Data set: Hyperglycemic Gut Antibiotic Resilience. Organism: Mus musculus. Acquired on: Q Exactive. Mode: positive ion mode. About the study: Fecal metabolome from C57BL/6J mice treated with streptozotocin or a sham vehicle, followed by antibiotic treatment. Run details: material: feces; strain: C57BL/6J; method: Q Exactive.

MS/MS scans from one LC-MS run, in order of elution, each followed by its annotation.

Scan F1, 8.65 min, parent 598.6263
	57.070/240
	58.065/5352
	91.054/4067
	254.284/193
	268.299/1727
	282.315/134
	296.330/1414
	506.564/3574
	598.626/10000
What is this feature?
C42H80N+; most likely C42H80N as [M]+. No structure assigned.
Peaks:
  598.626 C42H80N+ precursor
  506.564 C35H72N+ loss of C7H8
  296.330 C20H42N+
  268.299 C18H38N+
  91.054 C7H7+
  58.065 C3H8N+
  57.070 C4H9+
Ranked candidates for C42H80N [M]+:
  0.19 CCCCCCCCCCCCCCCCCC[N+](C)(CCCCCCCCCCCCCCCC)Cc1ccccc1 (in silico)
  0.07 benzyl-di(heptadecyl)-methylazanium, CCCCCCCCCCCCCCCCC[N+](C)(CCCCCCCCCCCCCCCCC)Cc1ccccc1
  0.74 none of these

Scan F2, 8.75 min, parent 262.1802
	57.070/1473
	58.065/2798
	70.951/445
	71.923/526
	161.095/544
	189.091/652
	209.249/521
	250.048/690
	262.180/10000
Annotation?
Ion formula C16H24NO2+; adduct and structure open.
Peaks:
  262.180 C16H24NO2+ precursor
  189.091 C12H13O2+ loss of C4H11N
  161.095 C11H13O+ loss of C5H11NO
  58.065 C3H8N+
  57.070 C4H9+

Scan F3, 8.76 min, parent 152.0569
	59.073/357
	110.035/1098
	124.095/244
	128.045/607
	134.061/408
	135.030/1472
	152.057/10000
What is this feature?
Ion formula C5H6N5O+; adduct and structure open.
Peaks:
  152.057 C5H6N5O+ precursor
  135.030 C5H3N4O+ loss of NH3
  110.035 C4H4N3O+ loss of CH2N2

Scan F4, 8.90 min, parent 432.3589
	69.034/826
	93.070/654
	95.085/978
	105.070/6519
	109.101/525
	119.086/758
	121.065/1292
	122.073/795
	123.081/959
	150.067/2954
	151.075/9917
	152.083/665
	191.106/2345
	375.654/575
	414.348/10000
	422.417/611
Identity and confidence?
Level 4: C26H45N3O2 | [M+H]+.
Peaks:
  414.348 C26H44N3O+ loss of H2O
  191.106 C12H15O2+
  151.075 C9H11O2+
  150.067 C9H10O2+•
  123.081 C8H11O+
  121.065 C8H9O+
  119.086 C9H11+
  109.101 C8H13+
  105.070 C8H9+
  95.085 C7H11+
  93.070 C7H9+
  69.034 C4H5O+

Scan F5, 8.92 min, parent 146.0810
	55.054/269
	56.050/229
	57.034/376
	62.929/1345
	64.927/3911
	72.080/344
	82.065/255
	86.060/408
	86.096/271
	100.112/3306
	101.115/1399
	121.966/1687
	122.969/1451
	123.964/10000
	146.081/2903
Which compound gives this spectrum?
Unassigned.

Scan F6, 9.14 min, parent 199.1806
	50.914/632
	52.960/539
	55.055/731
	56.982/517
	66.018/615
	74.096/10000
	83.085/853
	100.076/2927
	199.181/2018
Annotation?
C11H23N2O+; most likely C11H22N2O as [M+H]+. No structure assigned.
Peaks:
  199.181 C11H23N2O+ precursor
  100.076 C5H10NO+ loss of C6H13N
  83.085 C6H11+ loss of C5H12N2O
  74.096 C4H12N+ loss of C7H11NO
  55.055 C4H7+ loss of C7H16N2O
Ranked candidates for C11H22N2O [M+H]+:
  0.20 3-cyclohexyl-1,1-diethylurea, CCN(CC)C(=O)NC1CCCCC1
  0.80 none of these

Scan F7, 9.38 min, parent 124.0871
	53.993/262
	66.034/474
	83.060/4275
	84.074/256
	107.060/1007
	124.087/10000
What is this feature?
Ion formula C6H10N3+; adduct and structure open.
Peaks:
  124.087 C6H10N3+ precursor
  107.060 C6H7N2+ loss of NH3
  83.060 C4H7N2+ loss of C2H3N
  66.034 C4H4N+ loss of C2H6N2

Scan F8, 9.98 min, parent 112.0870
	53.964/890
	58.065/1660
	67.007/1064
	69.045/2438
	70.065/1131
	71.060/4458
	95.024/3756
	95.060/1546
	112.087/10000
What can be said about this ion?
Ion formula C5H10N3+; adduct and structure open.
Peaks:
  112.087 C5H10N3+ precursor
  95.060 C5H7N2+ loss of NH3
  71.060 C3H7N2+ loss of C2H3N
  70.065 C4H8N+ loss of CH2N2
  69.045 C3H5N2+ loss of C2H5N
  58.065 C3H8N+ loss of C2H2N2
